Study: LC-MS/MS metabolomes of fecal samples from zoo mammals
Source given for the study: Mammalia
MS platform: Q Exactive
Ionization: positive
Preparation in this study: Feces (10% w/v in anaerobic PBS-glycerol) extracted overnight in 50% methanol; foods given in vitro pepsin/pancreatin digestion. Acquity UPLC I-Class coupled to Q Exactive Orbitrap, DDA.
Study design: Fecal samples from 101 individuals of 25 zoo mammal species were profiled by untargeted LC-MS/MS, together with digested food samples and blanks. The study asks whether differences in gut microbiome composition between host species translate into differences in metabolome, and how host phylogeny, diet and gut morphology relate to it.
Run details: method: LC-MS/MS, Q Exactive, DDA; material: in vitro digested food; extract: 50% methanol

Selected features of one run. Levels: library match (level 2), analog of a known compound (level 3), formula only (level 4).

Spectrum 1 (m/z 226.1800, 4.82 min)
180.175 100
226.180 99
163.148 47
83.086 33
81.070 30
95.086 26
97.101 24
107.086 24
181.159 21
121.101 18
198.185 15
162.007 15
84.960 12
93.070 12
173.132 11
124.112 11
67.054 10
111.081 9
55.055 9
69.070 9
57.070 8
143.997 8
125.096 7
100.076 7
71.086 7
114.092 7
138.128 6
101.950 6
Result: Ion formula C13H24NO2+; adduct and structure open.
Peak assignments: 55.055: C4H7+ (C9H17NO2 lost); 57.070: C4H9+ (C9H15NO2 lost); 67.054: C5H7+ (C8H17NO2 lost); 69.070: C5H9+ (C8H15NO2 lost); 71.086: C5H11+ (C8H13NO2 lost); 81.070: C6H9+ (C7H15NO2 lost); 83.086: C6H11+ (C7H13NO2 lost); 93.070: C7H9+ (C6H15NO2 lost); 95.086: C7H11+ (C6H13NO2 lost); 97.101: C7H13+ (C6H11NO2 lost); 100.076: C5H10NO+ (C8H14O lost); 107.086: C8H11+ (C5H13NO2 lost); 111.081: C7H11O+ (C6H13NO lost); 114.092: C6H12NO+ (C7H12O lost); 121.101: C9H13+ (C4H11NO2 lost); 124.112: C8H14N+ (C5H10O2 lost); 125.096: C8H13O+ (C5H11NO lost); 138.128: C9H16N+ (C4H8O2 lost); 163.148: C12H19+ (CH5NO2 lost); 173.132: C13H17+ (2 H2O + NH3 lost); 180.175: C12H22N+ (CH2O2 lost); 181.159: C12H21O+ (CH3NO lost); 198.185: C12H24NO+ (CO lost); 226.180: C13H24NO2+ precursor
Structure candidates, most likely first: 13-amino-13-oxotridecanoic acid, NC(=O)CCCCCCCCCCCC(=O)O as [M+H-H2O]+ (in silico), p=9%; azacyclotetradecane-2,14-dione, O=C1CCCCCCCCCCCC(=O)N1 as [M+H]+, p=3%; 12-(methylamino)-12-oxododecanoic acid, CNC(=O)CCCCCCCCCCC(=O)O as [M+H-H2O]+, p=3%; not listed, p=85%

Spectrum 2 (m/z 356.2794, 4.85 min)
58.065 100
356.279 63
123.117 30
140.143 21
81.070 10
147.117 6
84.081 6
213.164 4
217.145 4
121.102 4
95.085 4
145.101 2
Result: C20H38NO4+; most likely C20H37NO4 as [M+H]+. No structure assigned.
Peak assignments: 58.065: C3H8N+; 81.070: C6H9+; 84.081: C5H10N+; 121.102: C9H13+; 123.117: C9H15+; 140.143: C9H18N+; 147.117: C11H15+; 356.279: C20H38NO4+ precursor
Structure candidates for C20H37NO4 [M+H]+, most likely first: COC(=O)CCCCCCCCC(=O)OC1CC(C)(C)NC(C)(C)C1 (in silico), p=11%; CCC(C)(CC(C)(C)C(=O)OC)C(=O)OC1CC(C)(C)NC(C)(C)C1, p=3%; not listed, p=86%

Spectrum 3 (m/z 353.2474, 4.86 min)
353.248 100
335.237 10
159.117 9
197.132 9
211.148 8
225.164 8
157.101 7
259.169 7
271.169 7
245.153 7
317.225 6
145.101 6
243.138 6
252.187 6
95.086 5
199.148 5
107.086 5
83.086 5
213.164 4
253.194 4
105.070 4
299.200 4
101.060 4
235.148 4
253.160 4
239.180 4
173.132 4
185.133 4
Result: Ion formula C24H33O2+; adduct and structure open.
Peak assignments: 83.086: C6H11+; 95.086: C7H11+; 101.060: C5H9O2+; 105.070: C8H9+; 107.086: C8H11+; 145.101: C11H13+; 157.101: C12H13+ (C12H20O2 lost); 159.117: C12H15+ (C12H18O2 lost); 173.132: C13H17+ (C11H16O2 lost); 185.133: C14H17+ (C10H16O2 lost); 197.132: C15H17+ (C9H16O2 lost); 199.148: C15H19+ (C9H14O2 lost); 211.148: C16H19+ (C8H14O2 lost); 213.164: C16H21+ (C8H12O2 lost); 225.164: C17H21+ (C7H12O2 lost); 235.148: C18H19+ (C6H14O2 lost); 239.180: C18H23+ (C6H10O2 lost); 243.138: C16H19O2+ (C8H14 lost); 245.153: C16H21O2+ (C8H12 lost); 252.187: C19H24+•; 253.160: C18H21O+ (C6H12O lost); 259.169: C17H23O2+ (C7H10 lost); 271.169: C18H23O2+ (C6H10 lost); 299.200: C20H27O2+ (C4H6 lost); 317.225: C24H29+ (2 H2O lost); 335.237: C24H31O+ (H2O lost); 353.248: C24H33O2+ precursor

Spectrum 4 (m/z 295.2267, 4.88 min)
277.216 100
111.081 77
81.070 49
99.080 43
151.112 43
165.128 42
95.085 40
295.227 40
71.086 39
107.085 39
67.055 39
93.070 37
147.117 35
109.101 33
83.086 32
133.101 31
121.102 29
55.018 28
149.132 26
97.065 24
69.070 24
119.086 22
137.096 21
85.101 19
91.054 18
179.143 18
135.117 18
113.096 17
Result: Ion formula C18H31O3+; adduct and structure open.
Peak assignments: 55.018: C3H3O+; 67.055: C5H7+; 69.070: C5H9+; 71.086: C5H11+; 81.070: C6H9+; 83.086: C6H11+; 85.101: C6H13+; 91.054: C7H7+; 93.070: C7H9+; 95.085: C7H11+; 97.065: C6H9O+ (C12H22O2 lost); 99.080: C6H11O+ (C12H20O2 lost); 107.085: C8H11+ (C10H20O3 lost); 109.101: C8H13+ (C10H18O3 lost); 111.081: C7H11O+ (C11H20O2 lost); 113.096: C7H13O+ (C11H18O2 lost); 119.086: C9H11+ (C9H20O3 lost); 121.102: C9H13+ (C9H18O3 lost); 133.101: C10H13+ (C8H18O3 lost); 135.117: C10H15+ (C8H16O3 lost); 137.096: C9H13O+ (C9H18O2 lost); 147.117: C11H15+ (C7H16O3 lost); 149.132: C11H17+ (C7H14O3 lost); 151.112: C10H15O+ (C8H16O2 lost); 165.128: C11H17O+ (C7H14O2 lost); 179.143: C12H19O+ (C6H12O2 lost); 277.216: C18H29O2+ (H2O lost); 295.227: C18H31O3+ precursor

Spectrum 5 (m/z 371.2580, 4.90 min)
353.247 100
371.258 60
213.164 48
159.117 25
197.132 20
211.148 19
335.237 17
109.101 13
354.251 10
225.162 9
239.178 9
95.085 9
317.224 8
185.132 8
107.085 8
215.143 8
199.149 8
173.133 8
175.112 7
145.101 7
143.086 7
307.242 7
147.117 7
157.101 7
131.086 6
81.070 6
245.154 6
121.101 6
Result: Ion formula C24H35O3+; adduct and structure open.
Peak assignments: 81.070: C6H9+; 95.085: C7H11+; 107.085: C8H11+; 109.101: C8H13+; 121.101: C9H13+; 131.086: C10H11+; 143.086: C11H11+; 145.101: C11H13+; 147.117: C11H15+; 157.101: C12H13+; 159.117: C12H15+; 173.133: C13H17+ (C11H18O3 lost); 175.112: C12H15O+ (C12H20O2 lost); 185.132: C14H17+ (C10H18O3 lost); 197.132: C15H17+ (C9H18O3 lost); 199.149: C15H19+ (C9H16O3 lost); 211.148: C16H19+ (C8H16O3 lost); 213.164: C16H21+ (C8H14O3 lost); 215.143: C15H19O+ (C9H16O2 lost); 245.154: C16H21O2+ (C8H14O lost); 307.242: C23H31+ (CH2O2 + H2O lost); 335.237: C24H31O+ (2 H2O lost); 353.247: C24H33O2+ (H2O lost); 371.258: C24H35O3+ precursor

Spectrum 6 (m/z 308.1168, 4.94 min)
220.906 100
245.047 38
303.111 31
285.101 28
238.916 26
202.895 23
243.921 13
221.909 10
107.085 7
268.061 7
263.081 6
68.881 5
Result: Unknown.

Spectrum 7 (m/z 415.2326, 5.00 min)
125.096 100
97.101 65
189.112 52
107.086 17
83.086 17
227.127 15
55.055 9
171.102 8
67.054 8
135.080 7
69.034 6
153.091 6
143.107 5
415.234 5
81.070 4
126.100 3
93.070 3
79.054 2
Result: Ion formula C21H35O8+; adduct and structure open.
Peak assignments: 55.055: C4H7+; 67.054: C5H7+; 69.034: C4H5O+; 81.070: C6H9+; 83.086: C6H11+; 97.101: C7H13+; 107.086: C8H11+; 125.096: C8H13O+; 135.080: C9H11O+; 143.107: C8H15O2+; 153.091: C9H13O2+; 171.102: C9H15O3+; 189.112: C9H17O4+; 227.127: C12H19O4+ (C9H16O4 lost); 415.234: C21H35O8+ precursor

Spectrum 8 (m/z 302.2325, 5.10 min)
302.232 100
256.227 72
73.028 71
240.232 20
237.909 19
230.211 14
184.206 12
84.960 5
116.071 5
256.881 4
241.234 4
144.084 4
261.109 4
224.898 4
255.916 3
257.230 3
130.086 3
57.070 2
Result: Best ion formula, uncertain: C16H32NO4+.
Peak assignments: 73.028: C3H5O2+; 116.071: C5H10NO2+ (C11H22O2 lost); 184.206: C12H26N+ (C4H6O4 lost); 230.211: C13H28NO2+ (C3H4O2 lost); 240.232: C15H30NO+ (CH2O3 lost); 256.227: C15H30NO2+ (CH2O2 lost); 302.232: C16H32NO4+ precursor

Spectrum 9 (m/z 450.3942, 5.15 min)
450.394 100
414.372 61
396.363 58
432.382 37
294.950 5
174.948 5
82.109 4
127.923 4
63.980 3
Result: C28H52NO3+; most likely C28H51NO3 as [M+H]+. No structure assigned. Likely class: Steroids and steroid derivatives.
Peak assignments: 396.363: C28H46N+ (3 H2O lost); 414.372: C28H48NO+ (2 H2O lost); 450.394: C28H52NO3+ precursor

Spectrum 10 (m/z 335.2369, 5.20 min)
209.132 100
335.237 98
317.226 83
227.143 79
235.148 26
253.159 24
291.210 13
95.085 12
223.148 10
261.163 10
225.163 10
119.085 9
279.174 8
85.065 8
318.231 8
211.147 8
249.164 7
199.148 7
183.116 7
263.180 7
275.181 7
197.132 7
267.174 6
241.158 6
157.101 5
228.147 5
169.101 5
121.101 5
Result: Best ion formula, uncertain: C24H31O+. May be an in-source fragment.
Peak assignments: 85.065: C5H9O+; 95.085: C7H11+; 119.085: C9H11+; 121.101: C9H13+; 157.101: C12H13+ (C12H18O lost); 169.101: C13H13+ (C11H18O lost); 183.116: C14H15+ (C10H16O lost); 197.132: C15H17+ (C9H14O lost); 199.148: C15H19+ (C9H12O lost); 209.132: C16H17+ (C8H14O lost); 211.147: C16H19+ (C8H12O lost); 223.148: C17H19+ (C7H12O lost); 225.163: C17H21+ (C7H10O lost); 227.143: C16H19O+ (C8H12 lost); 235.148: C18H19+ (C6H12O lost); 241.158: C17H21O+ (C7H10 lost); 249.164: C19H21+ (C5H10O lost); 253.159: C18H21O+ (C6H10 lost); 261.163: C20H21+ (C4H10O lost); 263.180: C20H23+ (C4H8O lost); 267.174: C19H23O+ (C5H8 lost); 279.174: C20H23O+ (C4H8 lost); 317.226: C24H29+ (H2O lost); 335.237: C24H31O+ precursor

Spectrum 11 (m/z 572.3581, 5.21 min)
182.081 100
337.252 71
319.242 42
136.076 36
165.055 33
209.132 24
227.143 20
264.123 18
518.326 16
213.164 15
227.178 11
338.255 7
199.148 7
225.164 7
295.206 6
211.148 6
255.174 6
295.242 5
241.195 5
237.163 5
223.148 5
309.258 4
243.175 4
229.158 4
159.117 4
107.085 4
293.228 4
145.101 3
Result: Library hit: Tyr-CA; C33H49NO7; [M+H]+; CC(CCC(=O)NC(Cc1ccc(O)cc1)C(=O)O)C1CCC2C3C(O)CC4CC(O)CCC4(C)C3CC(O)C12C.
Peak assignments: 107.085: C8H11+; 136.076: C8H10NO+ tyrosine immonium; 145.101: C11H13+; 159.117: C12H15+; 165.055: C9H9O3+ from *C(Cc1ccc(O)cc1)C(=O)O; 182.081: C9H12NO3+ from *NC(Cc1ccc(O)cc1)C(=O)O; 199.148: C15H19+; 209.132: C16H17+; 211.148: C16H19+; 213.164: C16H21+; 223.148: C17H19+; 225.164: C17H21+; 227.143: C16H19O+; 229.158: C16H21O+; 237.163: C18H21+; 241.195: C18H25+; 243.175: C17H23O+; 255.174: C18H23O+; 264.123: C14H18NO4+ from *C(C)CCC(=O)NC(Cc1ccc(O)cc1)C(=O)O; 295.206: C21H27O+; 295.242: C22H31+; 309.258: C23H33+; 319.242: C24H31+; 337.252: C24H33O+; 518.326: C33H44NO4+ (3 H2O lost)

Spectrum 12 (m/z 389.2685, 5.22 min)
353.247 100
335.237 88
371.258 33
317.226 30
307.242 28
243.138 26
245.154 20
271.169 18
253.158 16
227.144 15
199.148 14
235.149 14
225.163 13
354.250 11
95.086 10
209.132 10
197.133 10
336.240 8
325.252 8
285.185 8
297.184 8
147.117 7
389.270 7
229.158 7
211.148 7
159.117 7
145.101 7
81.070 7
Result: Ion formula C24H37O4+; adduct and structure open.
Peak assignments: 81.070: C6H9+; 95.086: C7H11+; 145.101: C11H13+; 147.117: C11H15+; 159.117: C12H15+; 197.133: C15H17+ (C9H20O4 lost); 199.148: C15H19+ (C9H18O4 lost); 209.132: C16H17+ (C8H20O4 lost); 211.148: C16H19+ (C8H18O4 lost); 225.163: C17H21+ (C7H16O4 lost); 227.144: C16H19O+ (C8H18O3 lost); 229.158: C16H21O+ (C8H16O3 lost); 243.138: C16H19O2+ (C8H18O2 lost); 245.154: C16H21O2+ (C8H16O2 lost); 271.169: C18H23O2+ (C6H14O2 lost); 285.185: C19H25O2+ (C5H12O2 lost); 307.242: C23H31+ (CH6O4 lost); 317.226: C24H29+ (H8O4 lost); 325.252: C23H33O+ (CH2O2 + H2O lost); 335.237: C24H31O+ (3 H2O lost); 353.247: C24H33O2+ (2 H2O lost); 371.258: C24H35O3+ (H2O lost); 389.270: C24H37O4+ precursor

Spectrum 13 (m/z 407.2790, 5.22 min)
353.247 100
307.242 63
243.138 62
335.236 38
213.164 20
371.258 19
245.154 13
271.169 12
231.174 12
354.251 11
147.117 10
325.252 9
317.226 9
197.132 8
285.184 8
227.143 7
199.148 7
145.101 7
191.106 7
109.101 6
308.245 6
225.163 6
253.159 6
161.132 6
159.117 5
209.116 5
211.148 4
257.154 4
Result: 3-alpha-7-beta-12-keto, C24H38O5, [M+H]+, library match (level 2). SMILES CC(CCC(=O)O)C1CCC2C3C(O)CC4CC(O)CCC4(C)C3CC(=O)C12C.
Peak assignments: 109.101: C8H13+; 145.101: C11H13+; 147.117: C11H15+; 159.117: C12H15+; 161.132: C12H17+; 191.106: C12H15O2+; 197.132: C15H17+; 199.148: C15H19+; 211.148: C16H19+ (C8H20O5 lost); 213.164: C16H21+ (C8H18O5 lost); 231.174: C16H23O+ (C8H16O4 lost); 245.154: C16H21O2+ (C8H18O3 lost); 307.242: C23H31+ (CH8O5 lost); 317.226: C24H29+ (H10O5 lost); 325.252: C23H33O+ (CH6O4 lost); 335.236: C24H31O+ (H8O4 lost); 353.247: C24H33O2+ (3 H2O lost); 371.258: C24H35O3+ (2 H2O lost)

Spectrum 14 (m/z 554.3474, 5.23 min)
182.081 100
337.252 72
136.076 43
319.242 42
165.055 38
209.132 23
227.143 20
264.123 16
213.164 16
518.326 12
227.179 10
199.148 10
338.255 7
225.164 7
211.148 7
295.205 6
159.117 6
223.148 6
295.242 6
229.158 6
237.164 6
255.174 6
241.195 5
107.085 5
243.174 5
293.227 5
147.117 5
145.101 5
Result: Tyr-CA, C33H49NO7, [M+H-H2O]+, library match (level 2). SMILES CC(CCC(=O)NC(Cc1ccc(O)cc1)C(=O)O)C1CCC2C3C(O)CC4CC(O)CCC4(C)C3CC(O)C12C.
Peak assignments: 107.085: C8H11+; 136.076: C8H10NO+ tyrosine immonium; 145.101: C11H13+; 147.117: C11H15+; 159.117: C12H15+; 165.055: C9H9O3+ from *C(Cc1ccc(O)cc1)C(=O)O; 182.081: C9H12NO3+ from *NC(Cc1ccc(O)cc1)C(=O)O; 199.148: C15H19+; 209.132: C16H17+; 211.148: C16H19+; 213.164: C16H21+; 223.148: C17H19+; 225.164: C17H21+; 227.143: C16H19O+; 227.179: C17H23+; 229.158: C16H21O+; 237.164: C18H21+; 241.195: C18H25+; 243.174: C17H23O+; 255.174: C18H23O+; 264.123: C14H18NO4+ from *C(C)CCC(=O)NC(Cc1ccc(O)cc1)C(=O)O; 293.227: C22H29+; 295.205: C21H27O+; 295.242: C22H31+; 319.242: C24H31+; 337.252: C24H33O+; 518.326: C33H44NO4+ (2 H2O lost)

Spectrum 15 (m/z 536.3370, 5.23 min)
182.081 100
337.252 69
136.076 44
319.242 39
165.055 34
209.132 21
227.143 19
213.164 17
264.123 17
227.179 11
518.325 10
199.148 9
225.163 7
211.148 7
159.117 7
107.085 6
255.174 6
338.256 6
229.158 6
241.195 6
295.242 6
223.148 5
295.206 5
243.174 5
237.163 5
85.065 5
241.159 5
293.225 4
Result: Putatively Tyr-CA (C33H49NO7, [M+H-2H2O]+): CC(CCC(=O)NC(Cc1ccc(O)cc1)C(=O)O)C1CCC2C3C(O)CC4CC(O)CCC4(C)C3CC(O)C12C.
Peak assignments: 107.085: C8H11+; 136.076: C8H10NO+ tyrosine immonium; 159.117: C12H15+; 165.055: C9H9O3+ from *C(Cc1ccc(O)cc1)C(=O)O; 182.081: C9H12NO3+ from *NC(Cc1ccc(O)cc1)C(=O)O; 199.148: C15H19+; 209.132: C16H17+; 211.148: C16H19+; 213.164: C16H21+; 223.148: C17H19+; 225.163: C17H21+; 227.143: C16H19O+; 227.179: C17H23+; 229.158: C16H21O+; 237.163: C18H21+; 241.159: C17H21O+; 241.195: C18H25+; 243.174: C17H23O+; 255.174: C18H23O+; 264.123: C14H18NO4+ from *C(C)CCC(=O)NC(Cc1ccc(O)cc1)C(=O)O; 295.206: C21H27O+; 295.242: C22H31+; 319.242: C24H31+; 337.252: C24H33O+ (C9H13NO4 lost); 518.325: C33H44NO4+ (H2O lost)

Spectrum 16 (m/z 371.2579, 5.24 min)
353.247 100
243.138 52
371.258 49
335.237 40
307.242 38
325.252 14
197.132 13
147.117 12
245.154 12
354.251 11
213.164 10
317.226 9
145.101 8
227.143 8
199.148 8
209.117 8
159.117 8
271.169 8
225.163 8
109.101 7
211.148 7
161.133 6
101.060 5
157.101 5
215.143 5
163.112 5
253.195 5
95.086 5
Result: Ion formula C24H35O3+; adduct and structure open. Likely class: Steroids and steroid derivatives.
Peak assignments: 95.086: C7H11+; 101.060: C5H9O2+; 109.101: C8H13+; 145.101: C11H13+; 147.117: C11H15+; 157.101: C12H13+; 159.117: C12H15+; 161.133: C12H17+; 163.112: C11H15O+; 197.132: C15H17+ (C9H18O3 lost); 199.148: C15H19+ (C9H16O3 lost); 209.117: C12H17O3+ (C12H18 lost); 211.148: C16H19+ (C8H16O3 lost); 213.164: C16H21+ (C8H14O3 lost); 215.143: C15H19O+ (C9H16O2 lost); 225.163: C17H21+ (C7H14O3 lost); 227.143: C16H19O+ (C8H16O2 lost); 243.138: C16H19O2+ (C8H16O lost); 245.154: C16H21O2+ (C8H14O lost); 253.195: C19H25+ (C5H10O3 lost); 271.169: C18H23O2+ (C6H12O lost); 307.242: C23H31+ (CH2O2 + H2O lost); 317.226: C24H29+ (3 H2O lost); 325.252: C23H33O+ (CH2O2 lost); 335.237: C24H31O+ (2 H2O lost); 353.247: C24H33O2+ (H2O lost); 371.258: C24H35O3+ precursor

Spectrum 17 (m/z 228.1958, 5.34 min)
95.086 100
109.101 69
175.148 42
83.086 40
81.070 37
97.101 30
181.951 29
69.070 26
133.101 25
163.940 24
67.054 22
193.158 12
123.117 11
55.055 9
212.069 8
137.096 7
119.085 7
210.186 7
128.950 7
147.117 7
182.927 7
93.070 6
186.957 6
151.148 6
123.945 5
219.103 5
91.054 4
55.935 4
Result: Ion formula C13H26NO2+; adduct and structure open.
Peak assignments: 55.055: C4H7+ (C9H19NO2 lost); 67.054: C5H7+ (C8H19NO2 lost); 69.070: C5H9+ (C8H17NO2 lost); 81.070: C6H9+ (C7H17NO2 lost); 83.086: C6H11+ (C7H15NO2 lost); 91.054: C7H7+ (C6H19NO2 lost); 93.070: C7H9+ (C6H17NO2 lost); 95.086: C7H11+ (C6H15NO2 lost); 97.101: C7H13+ (C6H13NO2 lost); 109.101: C8H13+ (C5H13NO2 lost); 119.085: C9H11+ (C4H15NO2 lost); 123.117: C9H15+ (C4H11NO2 lost); 133.101: C10H13+ (C3H13NO2 lost); 147.117: C11H15+ (C2H11NO2 lost); 151.148: C11H19+ (C2H7NO2 lost); 175.148: C13H19+ (2 H2O + NH3 lost); 193.158: C13H21O+ (H2O + NH3 lost); 210.186: C13H24NO+ (H2O lost)

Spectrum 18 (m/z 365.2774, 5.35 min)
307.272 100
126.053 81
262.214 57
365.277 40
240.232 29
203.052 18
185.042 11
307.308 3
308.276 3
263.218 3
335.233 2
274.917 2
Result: [M+Na]+ of C19H38N2O3: Lauramidopropyl betaine, CCCCCCCCCCCC(=O)NCCC[N+](C)(C)CC(=O)[O-], or an isomer much like it.
Peak assignments: 126.053: C4H9NNaO2+; 240.232: C15H30NO+ (C4H8NNaO2 lost); 262.214: C15H29NNaO+ (C4H9NO2 lost); 307.272: C17H36N2NaO+ (C2H2O2 lost); 365.277: C19H38N2NaO3+ precursor
Structure candidates for C19H38N2O3 [M+Na]+, most likely first: Lauramidopropyl betaine, CCCCCCCCCCCC(=O)NCCC[N+](C)(C)CC(=O)[O-], p=92%; not listed, p=8%

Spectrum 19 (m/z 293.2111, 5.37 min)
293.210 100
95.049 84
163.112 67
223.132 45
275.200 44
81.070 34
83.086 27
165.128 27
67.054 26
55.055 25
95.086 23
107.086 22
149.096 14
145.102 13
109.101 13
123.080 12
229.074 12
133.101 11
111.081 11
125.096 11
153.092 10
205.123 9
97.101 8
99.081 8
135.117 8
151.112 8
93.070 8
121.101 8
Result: Ion formula C18H29O3+; adduct and structure open.
Peak assignments: 55.055: C4H7+; 67.054: C5H7+; 81.070: C6H9+; 83.086: C6H11+; 93.070: C7H9+; 95.049: C6H7O+ (C12H22O2 lost); 95.086: C7H11+ (C11H18O3 lost); 97.101: C7H13+ (C11H16O3 lost); 99.081: C6H11O+ (C12H18O2 lost); 107.086: C8H11+ (C10H18O3 lost); 109.101: C8H13+ (C10H16O3 lost); 111.081: C7H11O+ (C11H18O2 lost); 121.101: C9H13+ (C9H16O3 lost); 123.080: C8H11O+ (C10H18O2 lost); 125.096: C8H13O+ (C10H16O2 lost); 133.101: C10H13+ (C8H16O3 lost); 135.117: C10H15+ (C8H14O3 lost); 145.102: C11H13+ (C7H16O3 lost); 149.096: C10H13O+ (C8H16O2 lost); 151.112: C10H15O+ (C8H14O2 lost); 153.092: C9H13O2+ (C9H16O lost); 163.112: C11H15O+ (C7H14O2 lost); 165.128: C11H17O+ (C7H12O2 lost); 205.123: C13H17O2+ (C5H12O lost); 223.132: C13H19O3+ (C5H10 lost); 275.200: C18H27O2+ (H2O lost); 293.210: C18H29O3+ precursor

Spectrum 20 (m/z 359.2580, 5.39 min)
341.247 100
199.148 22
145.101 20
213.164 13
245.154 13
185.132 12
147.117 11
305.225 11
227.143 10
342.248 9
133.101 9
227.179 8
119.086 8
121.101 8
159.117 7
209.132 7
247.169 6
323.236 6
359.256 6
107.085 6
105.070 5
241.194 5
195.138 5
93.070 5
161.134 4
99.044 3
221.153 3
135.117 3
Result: Ion formula C23H35O3+; adduct and structure open.
Peak assignments: 93.070: C7H9+; 105.070: C8H9+; 107.085: C8H11+; 119.086: C9H11+; 121.101: C9H13+; 133.101: C10H13+; 145.101: C11H13+; 147.117: C11H15+; 159.117: C12H15+; 185.132: C14H17+ (C9H18O3 lost); 195.138: C12H19O2+ (C11H16O lost); 199.148: C15H19+ (C8H16O3 lost); 213.164: C16H21+ (C7H14O3 lost); 227.143: C16H19O+ (C7H16O2 lost); 227.179: C17H23+ (C6H12O3 lost); 241.194: C18H25+ (C5H10O3 lost); 245.154: C16H21O2+ (C7H14O lost); 247.169: C16H23O2+ (C7H12O lost); 341.247: C23H33O2+ (H2O lost); 359.256: C23H35O3+ precursor

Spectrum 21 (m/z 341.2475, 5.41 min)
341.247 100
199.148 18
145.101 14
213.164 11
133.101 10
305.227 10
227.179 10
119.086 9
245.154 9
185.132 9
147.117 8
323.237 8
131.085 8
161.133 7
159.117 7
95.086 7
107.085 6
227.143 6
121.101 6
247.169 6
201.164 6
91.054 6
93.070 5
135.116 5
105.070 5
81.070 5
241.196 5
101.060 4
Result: Ion formula C23H33O2+; adduct and structure open. Co-elutes with 20, which gives this ion as a fragment: possibly formed in the source.
Peak assignments: 81.070: C6H9+; 91.054: C7H7+; 93.070: C7H9+; 95.086: C7H11+; 101.060: C5H9O2+; 105.070: C8H9+; 107.085: C8H11+; 119.086: C9H11+; 121.101: C9H13+; 131.085: C10H11+; 133.101: C10H13+; 135.116: C10H15+; 145.101: C11H13+ (C12H20O2 lost); 147.117: C11H15+ (C12H18O2 lost); 159.117: C12H15+ (C11H18O2 lost); 161.133: C12H17+ (C11H16O2 lost); 185.132: C14H17+ (C9H16O2 lost); 199.148: C15H19+ (C8H14O2 lost); 201.164: C15H21+ (C8H12O2 lost); 213.164: C16H21+ (C7H12O2 lost); 227.143: C16H19O+ (C7H14O lost); 227.179: C17H23+ (C6H10O2 lost); 241.196: C18H25+ (C5H8O2 lost); 245.154: C16H21O2+ (C7H12 lost); 247.169: C16H23O2+ (C7H10 lost); 305.227: C23H29+ (2 H2O lost); 323.237: C23H31O+ (H2O lost); 341.247: C23H33O2+ precursor

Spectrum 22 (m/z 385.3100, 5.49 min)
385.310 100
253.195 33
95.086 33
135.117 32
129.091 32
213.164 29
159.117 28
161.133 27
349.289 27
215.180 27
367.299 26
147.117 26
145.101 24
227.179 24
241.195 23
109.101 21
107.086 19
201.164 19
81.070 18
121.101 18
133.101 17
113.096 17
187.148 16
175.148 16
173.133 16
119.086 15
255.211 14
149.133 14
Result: Ion formula C26H41O2+; adduct and structure open.
Peak assignments: 81.070: C6H9+; 95.086: C7H11+; 107.086: C8H11+; 109.101: C8H13+; 113.096: C7H13O+; 119.086: C9H11+; 121.101: C9H13+; 129.091: C7H13O2+; 133.101: C10H13+; 135.117: C10H15+; 145.101: C11H13+; 147.117: C11H15+; 149.133: C11H17+; 159.117: C12H15+; 161.133: C12H17+; 173.133: C13H17+; 175.148: C13H19+; 187.148: C14H19+ (C12H22O2 lost); 201.164: C15H21+ (C11H20O2 lost); 213.164: C16H21+ (C10H20O2 lost); 215.180: C16H23+ (C10H18O2 lost); 227.179: C17H23+ (C9H18O2 lost); 241.195: C18H25+ (C8H16O2 lost); 253.195: C19H25+ (C7H16O2 lost); 255.211: C19H27+ (C7H14O2 lost); 349.289: C26H37+ (2 H2O lost); 367.299: C26H39O+ (H2O lost); 385.310: C26H41O2+ precursor
